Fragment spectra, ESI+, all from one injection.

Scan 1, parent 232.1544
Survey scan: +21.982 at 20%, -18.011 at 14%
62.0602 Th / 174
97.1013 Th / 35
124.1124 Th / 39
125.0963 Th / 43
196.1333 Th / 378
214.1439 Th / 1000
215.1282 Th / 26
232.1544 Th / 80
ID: The ion is C11H22NO4+. Observed at 448 s. Collision energy 30.
Assigned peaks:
  62.0602: C2H8NO+ (loss of C9H14O3)
  125.0963: C8H13O+ (loss of C3H9NO3)
  196.1333: C11H18NO2+ (loss of 2 H2O)
  214.1439: C11H20NO3+ (loss of H2O)
  232.1544: precursor

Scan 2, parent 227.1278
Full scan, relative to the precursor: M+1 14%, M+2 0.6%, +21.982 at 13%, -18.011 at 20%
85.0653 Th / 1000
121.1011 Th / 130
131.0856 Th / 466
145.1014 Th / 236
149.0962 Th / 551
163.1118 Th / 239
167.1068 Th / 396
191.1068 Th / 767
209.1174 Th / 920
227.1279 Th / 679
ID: Formula C12H18O4, ion [M+H]+. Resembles 12-hydroxyjasmonic acid (O=C(O)CC1CCC(=O)C1CC=CCCO) but not peak for peak; possibly an isomer. Observed at 449 s. Collision energy 30.
Assigned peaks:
  85.0653: C5H9O+ (loss of C7H10O3)
  131.0856: C10H11+ (loss of C2H8O4)
  145.1014: C11H13+ (loss of CH6O4)
  149.0962: C10H13O+ (loss of C2H6O3)
  163.1118: C11H15O+ (loss of CH2O2 + H2O)
  167.1068: C10H15O2+ (loss of C2H4O2)
  191.1068: C12H15O2+ (loss of 2 H2O)
  209.1174: C12H17O3+ (loss of H2O)
  227.1279: precursor

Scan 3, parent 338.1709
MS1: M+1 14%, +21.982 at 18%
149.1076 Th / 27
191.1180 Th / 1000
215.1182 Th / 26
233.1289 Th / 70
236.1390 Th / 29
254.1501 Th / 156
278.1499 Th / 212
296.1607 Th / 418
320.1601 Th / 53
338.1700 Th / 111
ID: The ion is C16H24N3O5+. Observed at 449 s. Collision energy 30.
Assigned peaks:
  191.1180: C11H15N2O+ (loss of C5H9NO4)
  233.1289: C13H17N2O2+ (loss of C3H7NO3)
  254.1501: C12H20N3O3+ (loss of C4H4O2)
  278.1499: C14H20N3O3+ (loss of C2H4O2)
  296.1607: C14H22N3O4+ (loss of C2H2O)
  320.1601: C16H22N3O4+ (loss of H2O)
  338.1700: precursor

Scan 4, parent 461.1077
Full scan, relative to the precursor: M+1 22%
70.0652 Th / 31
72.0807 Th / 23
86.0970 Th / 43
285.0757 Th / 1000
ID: The ion is C22H21O11+. Observed at 449 s. Collision energy 30.
Assigned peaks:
  285.0757: C16H13O5+ (loss of C6H8O6)

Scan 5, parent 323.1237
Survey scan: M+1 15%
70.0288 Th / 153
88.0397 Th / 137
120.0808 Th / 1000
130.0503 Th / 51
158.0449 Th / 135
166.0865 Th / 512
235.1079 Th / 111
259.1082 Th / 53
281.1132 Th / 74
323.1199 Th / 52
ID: C15H19N2O6+; most likely C15H18N2O6 as [M+H]+. No structure assigned. Observed at 450 s. Collision energy 30.
Candidates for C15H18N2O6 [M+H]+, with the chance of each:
  CC(=O)NC(CC(=O)O)C(=O)NC(Cc1ccccc1)C(=O)O (in silico) 0.21
  not listed 0.79
Assigned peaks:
  70.0288: C3H4NO+
  88.0397: C3H6NO2+
  120.0808: C8H10N+
  130.0503: C5H8NO3+ (loss of C10H11NO3)
  158.0449: C6H8NO4+ (loss of C9H11NO2)
  166.0865: C9H12NO2+ (loss of C6H7NO4)
  235.1079: C12H15N2O3+ (loss of C3H4O3)
  259.1082: C14H15N2O3+ (loss of CH2O2 + H2O)
  281.1132: C13H17N2O5+ (loss of C2H2O)

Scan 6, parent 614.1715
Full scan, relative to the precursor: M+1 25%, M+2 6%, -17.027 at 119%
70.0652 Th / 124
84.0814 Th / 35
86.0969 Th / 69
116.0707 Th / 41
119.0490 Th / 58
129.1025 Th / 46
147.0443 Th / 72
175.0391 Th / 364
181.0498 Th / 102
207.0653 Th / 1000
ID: The ion is C26H32NO16+. Observed at 451 s. Collision energy 30.
Assigned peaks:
  119.0490: C8H7O+
  147.0443: C9H7O2+
  175.0391: C10H7O3+
  181.0498: C9H9O4+
  207.0653: C11H11O4+

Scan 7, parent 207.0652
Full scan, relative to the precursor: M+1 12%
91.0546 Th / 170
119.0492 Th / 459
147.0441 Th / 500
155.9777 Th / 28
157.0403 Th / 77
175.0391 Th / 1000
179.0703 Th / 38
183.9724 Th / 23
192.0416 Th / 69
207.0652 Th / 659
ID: The ion is C11H11O4+. Observed at 451 s. Collision energy 30.
Assigned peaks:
  91.0546: C7H7+ (loss of C4H4O4)
  119.0492: C8H7O+ (loss of C3H4O3)
  147.0441: C9H7O2+ (loss of C2H4O2)
  175.0391: C10H7O3+ (loss of CH4O)
  207.0652: precursor

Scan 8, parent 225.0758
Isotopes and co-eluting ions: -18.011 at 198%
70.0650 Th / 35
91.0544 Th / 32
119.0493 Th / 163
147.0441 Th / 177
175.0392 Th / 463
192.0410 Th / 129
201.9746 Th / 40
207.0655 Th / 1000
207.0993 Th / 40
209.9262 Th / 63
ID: Neutral formula C11H12O5 ([M+H]+); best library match Sinapic acid, SMILES COc1cc(C=CC(=O)O)cc(OC)c1O. Observed at 451 s. Collision energy 30.
Assigned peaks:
  91.0544: C7H7+ benzyl/tropylium
  119.0493: C8H7O+ (loss of C3H6O4)
  147.0441: C9H7O2+ coumaroyl acylium
  175.0392: C10H7O3+ (loss of CH6O2)
  192.0410: C10H8O4+•
  207.0655: C11H11O4+ (loss of H2O)

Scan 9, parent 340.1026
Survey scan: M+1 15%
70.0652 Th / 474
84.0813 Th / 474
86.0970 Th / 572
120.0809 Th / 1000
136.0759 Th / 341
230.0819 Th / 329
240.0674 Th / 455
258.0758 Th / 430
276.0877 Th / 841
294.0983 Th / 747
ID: C15H18NO8+; most likely C15H17NO8 as [M+H]+. No structure assigned. Observed at 451 s. Collision energy 30.
Candidates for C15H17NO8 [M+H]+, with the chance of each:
  O=C(O)CC(O)(CC(=O)O)C(=O)NC(Cc1ccccc1)C(=O)O 0.18
  O=C(O)CC(O)(CC(=O)NC(Cc1ccccc1)C(=O)O)C(=O)O 0.15
  not listed 0.67
Assigned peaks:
  70.0652: C4H8N+
  84.0813: C5H10N+
  86.0970: C5H12N+
  120.0809: C8H10N+
  136.0759: C8H10NO+
  230.0819: C13H12NO3+ (loss of C2H6O5)
  258.0758: C14H12NO4+ (loss of CH6O4)
  276.0877: C14H14NO5+ (loss of CH2O2 + H2O)
  294.0983: C14H16NO6+ (loss of CH2O2)

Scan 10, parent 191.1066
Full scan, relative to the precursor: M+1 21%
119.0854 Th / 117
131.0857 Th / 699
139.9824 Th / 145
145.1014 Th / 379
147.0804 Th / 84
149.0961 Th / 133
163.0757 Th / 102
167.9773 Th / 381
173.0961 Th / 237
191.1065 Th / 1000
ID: The ion is C12H15O2+. Possibly formed in the source. Observed at 452 s. Collision energy 30.
Assigned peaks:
  119.0854: C9H11+ (loss of C3H4O2)
  131.0857: C10H11+ (loss of C2H4O2)
  145.1014: C11H13+ (loss of CH2O2)
  147.0804: C10H11O+ (loss of C2H4O)
  149.0961: C10H13O+ (loss of C2H2O)
  163.0757: C10H11O2+ (loss of C2H4)
  173.0961: C12H13O+ (loss of H2O)
  191.1065: precursor

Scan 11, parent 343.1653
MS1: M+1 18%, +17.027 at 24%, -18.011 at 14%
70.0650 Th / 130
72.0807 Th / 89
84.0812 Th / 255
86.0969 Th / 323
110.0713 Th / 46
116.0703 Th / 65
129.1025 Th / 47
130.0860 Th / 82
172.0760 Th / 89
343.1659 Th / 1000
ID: The ion is C19H23N2O4+. Observed at 453 s. Collision energy 30.
Assigned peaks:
  70.0650: C4H8N+
  72.0807: C4H10N+
  84.0812: C5H10N+
  86.0969: C5H12N+
  116.0703: C5H10NO2+
  129.1025: C6H13N2O+
  130.0860: C6H12NO2+
  172.0760: C11H10NO+ (loss of C8H13NO3)
  343.1659: precursor

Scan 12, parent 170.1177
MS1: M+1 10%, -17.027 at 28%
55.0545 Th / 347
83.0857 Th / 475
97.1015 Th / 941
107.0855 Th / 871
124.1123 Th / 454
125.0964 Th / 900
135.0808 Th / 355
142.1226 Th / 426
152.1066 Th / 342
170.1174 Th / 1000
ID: The ion is C9H16NO2+. Observed at 454 s. Collision energy 30.
Assigned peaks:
  55.0545: C4H7+ (loss of C5H9NO2)
  83.0857: C6H11+ (loss of C3H5NO2)
  97.1015: C7H13+ (loss of C2H3NO2)
  107.0855: C8H11+ (loss of CH5NO2)
  124.1123: C8H14N+ (loss of CH2O2)
  125.0964: C8H13O+ (loss of CH3NO)
  135.0808: C9H11O+ (loss of H2O + NH3)
  142.1226: C8H16NO+ (loss of CO)
  152.1066: C9H14NO+ (loss of H2O)
  170.1174: precursor

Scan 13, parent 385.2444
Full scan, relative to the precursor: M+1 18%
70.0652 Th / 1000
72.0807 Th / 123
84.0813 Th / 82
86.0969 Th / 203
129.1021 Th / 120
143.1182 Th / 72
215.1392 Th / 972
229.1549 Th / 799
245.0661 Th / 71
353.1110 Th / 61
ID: C18H33N4O5+; most likely C18H32N4O5 as [M+H]+. No structure assigned. Observed at 455 s. Collision energy 30.
Candidates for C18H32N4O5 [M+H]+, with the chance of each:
  CC(C)CC(NC(=O)C1CCCN1C(=O)CNC(=O)C(N)C(C)C)C(=O)O (in silico) 0.04
  CCC(C)C(NC(=O)C1CCCN1C(=O)CNC(=O)C(N)C(C)C)C(=O)O (in silico) 0.04
  CCC(C)C(NC(=O)C1CCCN1C(=O)C(NC(=O)CN)C(C)C)C(=O)O (in silico) 0.03
  not listed 0.89
Assigned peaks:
  70.0652: C4H8N+
  72.0807: C4H10N+
  84.0813: C5H10N+
  86.0969: C5H12N+
  129.1021: C6H13N2O+
  143.1182: C7H15N2O+
  215.1392: C10H19N2O3+ (loss of C8H14N2O2)
  229.1549: C11H21N2O3+ (loss of C7H12N2O2)

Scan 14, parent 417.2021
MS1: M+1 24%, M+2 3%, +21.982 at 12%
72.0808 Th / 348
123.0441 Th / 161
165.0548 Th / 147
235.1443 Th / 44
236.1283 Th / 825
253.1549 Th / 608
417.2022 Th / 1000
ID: The ion is C22H29N2O6+. Observed at 456 s. Collision energy 30.
Assigned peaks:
  72.0808: C4H10N+
  123.0441: C7H7O2+
  165.0548: C9H9O3+
  235.1443: C13H19N2O2+ (loss of C9H10O4)
  236.1283: C13H18NO3+ (loss of C9H11NO3)
  253.1549: C13H21N2O3+ (loss of C9H8O3)
  417.2022: precursor

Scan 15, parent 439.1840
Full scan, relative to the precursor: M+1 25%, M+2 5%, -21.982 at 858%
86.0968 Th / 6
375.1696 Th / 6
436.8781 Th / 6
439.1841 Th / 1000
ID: C22H28N2NaO6+; most likely C22H28N2O6 as [M+Na]+. No structure assigned. This ion alone may not settle the call. Observed at 457 s. Collision energy 30.
Assigned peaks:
  86.0968: C5H12N+
  375.1696: C21H24N2NaO3+ (loss of CH2O2 + H2O)
  439.1841: precursor

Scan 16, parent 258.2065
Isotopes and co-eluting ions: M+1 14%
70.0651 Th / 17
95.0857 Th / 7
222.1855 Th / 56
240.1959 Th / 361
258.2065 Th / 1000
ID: C14H28NO3+; most likely C14H27NO3 as [M+H]+. No structure assigned. Observed at 458 s. Collision energy 30.
Candidates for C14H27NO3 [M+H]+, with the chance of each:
  CC1NC(CCCCCCCC(=O)O)CCC1O 0.21
  not listed 0.79
Assigned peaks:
  70.0651: C4H8N+ (loss of C10H20O3)
  222.1855: C14H24NO+ (loss of 2 H2O)
  240.1959: C14H26NO2+ (loss of H2O)
  258.2065: precursor

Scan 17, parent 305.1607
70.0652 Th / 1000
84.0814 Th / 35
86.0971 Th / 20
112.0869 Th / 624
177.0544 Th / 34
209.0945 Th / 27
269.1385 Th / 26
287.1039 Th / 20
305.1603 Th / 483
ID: Tentative composition C15H21N4O3+. Observed at 458 s. Collision energy 30.
Candidates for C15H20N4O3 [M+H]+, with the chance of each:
  COc1cc(C=CC(=O)NC2CCCN2C(=N)N)ccc1O (in silico) 0.13
  not listed 0.87
Assigned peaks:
  70.0652: C4H8N+
  112.0869: C5H10N3+ (loss of C10H11NO3)
  305.1603: precursor

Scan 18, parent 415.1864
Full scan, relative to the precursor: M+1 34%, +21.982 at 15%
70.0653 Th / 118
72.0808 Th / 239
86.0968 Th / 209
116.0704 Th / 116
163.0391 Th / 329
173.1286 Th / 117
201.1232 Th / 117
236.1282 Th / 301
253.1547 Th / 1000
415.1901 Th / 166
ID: C22H27N2O6+; most likely C22H26N2O6 as [M+H]+. No structure assigned. Class: Cinnamic acids and derivatives. Observed at 458 s. Collision energy 30.
Candidates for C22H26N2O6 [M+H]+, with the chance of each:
  O=C(C=Cc1ccc(O)c(O)c1)NCCCCNC(=O)CCc1ccc(O)c(O)c1 (in silico) 0.22
  not listed 0.78
Assigned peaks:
  70.0653: C4H8N+
  72.0808: C4H10N+
  86.0968: C5H12N+
  116.0704: C5H10NO2+
  163.0391: C9H7O3+
  173.1286: C8H17N2O2+
  201.1232: C9H17N2O3+
  236.1282: C13H18NO3+ (loss of C9H9NO3)
  253.1547: C13H21N2O3+ (loss of C9H6O3)
  415.1901: precursor

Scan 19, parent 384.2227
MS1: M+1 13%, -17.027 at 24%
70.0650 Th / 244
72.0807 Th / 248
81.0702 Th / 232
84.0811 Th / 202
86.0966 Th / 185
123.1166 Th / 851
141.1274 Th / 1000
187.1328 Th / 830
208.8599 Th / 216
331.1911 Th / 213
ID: The ion is C16H34NO9+. Observed at 459 s. Collision energy 30.
Assigned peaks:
  81.0702: C6H9+
  123.1166: C9H15+
  141.1274: C9H17O+
  187.1328: C10H19O3+ (loss of C6H15NO6)

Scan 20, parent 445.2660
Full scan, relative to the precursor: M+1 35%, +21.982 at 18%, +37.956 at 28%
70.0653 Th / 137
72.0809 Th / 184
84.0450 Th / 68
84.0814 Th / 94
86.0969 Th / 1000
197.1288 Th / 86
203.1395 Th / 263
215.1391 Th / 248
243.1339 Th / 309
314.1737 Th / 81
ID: C20H37N4O7+; most likely C20H36N4O7 as [M+H]+. No structure assigned. Observed at 459 s. Collision energy 30.
Candidates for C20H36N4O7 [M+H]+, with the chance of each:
  CCC(C)C(NC(=O)C(C)NC(=O)C(CCC(=O)O)NC(=O)C(N)CC(C)C)C(=O)O (in silico) 0.10
  not listed 0.90
Assigned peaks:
  70.0653: C4H8N+
  72.0809: C4H10N+
  84.0450: C4H6NO+
  84.0814: C5H10N+
  86.0969: C5H12N+
  197.1288: C10H17N2O2+
  203.1395: C9H19N2O3+
  215.1391: C10H19N2O3+
  243.1339: C11H19N2O4+

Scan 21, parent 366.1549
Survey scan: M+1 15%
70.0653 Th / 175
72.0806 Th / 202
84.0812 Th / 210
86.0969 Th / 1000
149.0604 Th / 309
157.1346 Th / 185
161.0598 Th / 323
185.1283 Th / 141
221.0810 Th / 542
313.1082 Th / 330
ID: The ion is C18H24NO7+. Observed at 461 s. Collision energy 30.
Assigned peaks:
  149.0604: C9H9O2+
  161.0598: C10H9O2+
  221.0810: C12H13O4+ (loss of C6H11NO3)
  313.1082: C18H17O5+ (loss of 2 H2O + NH3)

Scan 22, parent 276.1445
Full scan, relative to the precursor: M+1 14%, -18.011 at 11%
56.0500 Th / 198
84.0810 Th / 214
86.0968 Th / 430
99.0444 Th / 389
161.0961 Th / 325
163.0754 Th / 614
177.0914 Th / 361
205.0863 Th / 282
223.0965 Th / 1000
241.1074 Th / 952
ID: The ion is C12H22NO6+. Observed at 461 s. Collision energy 30.
Assigned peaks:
  99.0444: C5H7O2+ (loss of C7H15NO4)
  161.0961: C11H13O+ (loss of CH9NO5)
  163.0754: C10H11O2+ (loss of C2H11NO4)
  177.0914: C11H13O2+ (loss of CH9NO4)
  205.0863: C12H13O3+ (loss of H9NO3)
  223.0965: C12H15O4+ (loss of 2 H2O + NH3)
  241.1074: C12H17O5+ (loss of H2O + NH3)

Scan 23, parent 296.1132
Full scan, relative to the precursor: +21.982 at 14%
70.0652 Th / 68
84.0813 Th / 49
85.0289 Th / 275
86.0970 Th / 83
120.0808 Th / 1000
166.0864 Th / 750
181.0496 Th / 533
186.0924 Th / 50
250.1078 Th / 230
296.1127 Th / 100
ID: C14H18NO6+; most likely C14H17NO6 as [M+H]+. No structure assigned. Class: Carboxylic acids and derivatives. Observed at 463 s. Collision energy 30.
Candidates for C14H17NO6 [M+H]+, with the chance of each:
  O=C(CCC(O)C(=O)O)NC(Cc1ccccc1)C(=O)O (in silico) 0.20
  2-[[(1R)-1-carboxy-2-phenylethyl]amino]pentanedioic acid, O=C(O)CCC(NC(Cc1ccccc1)C(=O)O)C(=O)O 0.03
  not listed 0.77
Assigned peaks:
  70.0652: C4H8N+
  84.0813: C5H10N+
  85.0289: C4H5O2+
  86.0970: C5H12N+
  120.0808: C8H10N+ (loss of C6H8O6)
  166.0864: C9H12NO2+ (loss of C5H6O4)
  181.0496: C9H9O4+ (loss of C5H9NO2)
  186.0924: C12H12NO+ (loss of C2H6O5)
  250.1078: C13H16NO4+ (loss of CH2O2)
  296.1127: precursor

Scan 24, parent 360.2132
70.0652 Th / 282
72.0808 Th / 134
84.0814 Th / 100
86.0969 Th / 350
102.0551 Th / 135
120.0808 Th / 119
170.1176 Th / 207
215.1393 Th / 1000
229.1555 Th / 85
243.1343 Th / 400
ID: C16H30N3O6+; most likely C16H29N3O6 as [M+H]+. No structure assigned. Observed at 464 s. Collision energy 30.
Assigned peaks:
  70.0652: C4H8N+
  72.0808: C4H10N+
  84.0814: C5H10N+
  86.0969: C5H12N+
  102.0551: C4H8NO2+
  120.0808: C8H10N+
  170.1176: C9H16NO2+ (loss of C7H14N2O4)
  215.1393: C10H19N2O3+ (loss of C6H11NO3)
  229.1555: C11H21N2O3+ (loss of C5H9NO3)
  243.1343: C11H19N2O4+ (loss of C5H11NO2)

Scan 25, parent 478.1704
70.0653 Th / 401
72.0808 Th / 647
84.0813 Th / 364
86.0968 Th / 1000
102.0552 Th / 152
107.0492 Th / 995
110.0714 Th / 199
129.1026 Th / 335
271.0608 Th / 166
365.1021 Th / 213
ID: The ion is C23H28NO10+. Observed at 464 s. Collision energy 30.
Assigned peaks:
  107.0492: C7H7O+
  271.0608: C15H11O5+
  365.1021: C21H17O6+ (loss of C2H11NO4)

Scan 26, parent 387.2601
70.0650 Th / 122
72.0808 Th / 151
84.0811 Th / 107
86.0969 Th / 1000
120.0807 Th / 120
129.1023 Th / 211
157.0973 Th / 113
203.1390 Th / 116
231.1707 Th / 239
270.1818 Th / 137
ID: C18H35N4O5+; most likely C18H34N4O5 as [M+H]+. No structure assigned. Observed at 464 s. Collision energy 30.
Assigned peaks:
  70.0650: C4H8N+
  72.0808: C4H10N+
  84.0811: C5H10N+
  86.0969: C5H12N+
  120.0807: C8H10N+
  129.1023: C6H13N2O+
  157.0973: C7H13N2O2+
  203.1390: C9H19N2O3+ (loss of C9H16N2O2)
  231.1707: C11H23N2O3+ (loss of C7H12N2O2)
  270.1818: C13H24N3O3+ (loss of C5H11NO2)

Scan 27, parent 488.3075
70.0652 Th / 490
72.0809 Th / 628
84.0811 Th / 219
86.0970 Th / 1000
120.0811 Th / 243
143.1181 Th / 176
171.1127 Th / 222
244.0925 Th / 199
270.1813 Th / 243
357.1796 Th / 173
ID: C22H42N5O7+; most likely C22H41N5O7 as [M+H]+. No structure assigned. Observed at 465 s. Collision energy 30.
Assigned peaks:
  70.0652: C4H8N+
  72.0809: C4H10N+
  84.0811: C5H10N+
  86.0970: C5H12N+
  120.0811: C8H10N+
  143.1181: C7H15N2O+
  171.1127: C8H15N2O2+
  244.0925: C9H14N3O5+
  270.1813: C13H24N3O3+
  357.1796: C17H27NO7+•

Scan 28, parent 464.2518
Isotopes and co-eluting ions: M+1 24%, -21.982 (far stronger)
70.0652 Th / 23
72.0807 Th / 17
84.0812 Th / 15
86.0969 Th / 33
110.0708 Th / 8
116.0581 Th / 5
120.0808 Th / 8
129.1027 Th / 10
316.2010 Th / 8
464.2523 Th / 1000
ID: C25H35N3NaO4+; most likely C25H35N3O4 as [M+Na]+. No structure assigned. This ion alone may not settle the call. Observed at 465 s. Collision energy 30.
Assigned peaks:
  70.0652: C4H8N+
  72.0807: C4H10N+
  84.0812: C5H10N+
  86.0969: C5H12N+
  110.0708: C5H8N3+
  120.0808: C8H10N+
  129.1027: C6H13N2O+
  316.2010: C18H29NaO3+•
  464.2523: precursor

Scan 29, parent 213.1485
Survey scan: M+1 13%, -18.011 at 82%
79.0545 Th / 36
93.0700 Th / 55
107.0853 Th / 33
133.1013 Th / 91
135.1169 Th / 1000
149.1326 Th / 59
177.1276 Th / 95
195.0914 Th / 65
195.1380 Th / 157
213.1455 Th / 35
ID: The ion is C12H21O3+. Observed at 465 s. Collision energy 30.
Assigned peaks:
  93.0700: C7H9+ (loss of C5H12O3)
  133.1013: C10H13+ (loss of C2H8O3)
  135.1169: C10H15+ (loss of C2H6O3)
  149.1326: C11H17+ (loss of CH2O2 + H2O)
  177.1276: C12H17O+ (loss of 2 H2O)
  195.1380: C12H19O2+ (loss of H2O)

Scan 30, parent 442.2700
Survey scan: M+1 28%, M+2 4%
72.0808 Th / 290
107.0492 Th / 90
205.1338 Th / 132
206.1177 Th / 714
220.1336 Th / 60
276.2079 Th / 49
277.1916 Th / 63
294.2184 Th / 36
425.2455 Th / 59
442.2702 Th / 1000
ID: C25H36N3O4+; most likely C25H35N3O4 as [M+H]+. No structure assigned. Class: Phenols. Observed at 466 s. Collision energy 30.
Candidates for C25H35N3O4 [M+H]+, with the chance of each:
  NCCCCN(CCCNC(=O)CCc1ccc(O)cc1)C(=O)CCc1ccc(O)cc1 (in silico) 0.17
  O=C(CCc1ccc(O)cc1)NCCCCNCCCNC(=O)CCc1ccc(O)cc1 (in silico) 0.03
  not listed 0.80
Assigned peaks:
  72.0808: C4H10N+
  107.0492: C7H7O+
  205.1338: C12H17N2O+
  206.1177: C12H16NO2+
  220.1336: C13H18NO2+
  276.2079: C16H26N3O+ (loss of C9H10O3)
  277.1916: C16H25N2O2+ (loss of C9H11NO2)
  294.2184: C16H28N3O2+ (loss of C9H8O2)
  442.2702: precursor

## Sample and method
Instrument: Thermo Q Exactive Orbitrap
Preparation in this study: Intestinal contents lysed in acetonitrile/methanol/ammonium bicarbonate, proteins precipitated with methanol, dried and reconstituted; RPLC positive mode on Hypersil Gold C18, Q Exactive HF Orbitrap, 30 min gradient.
Run type: pooled QC
Sample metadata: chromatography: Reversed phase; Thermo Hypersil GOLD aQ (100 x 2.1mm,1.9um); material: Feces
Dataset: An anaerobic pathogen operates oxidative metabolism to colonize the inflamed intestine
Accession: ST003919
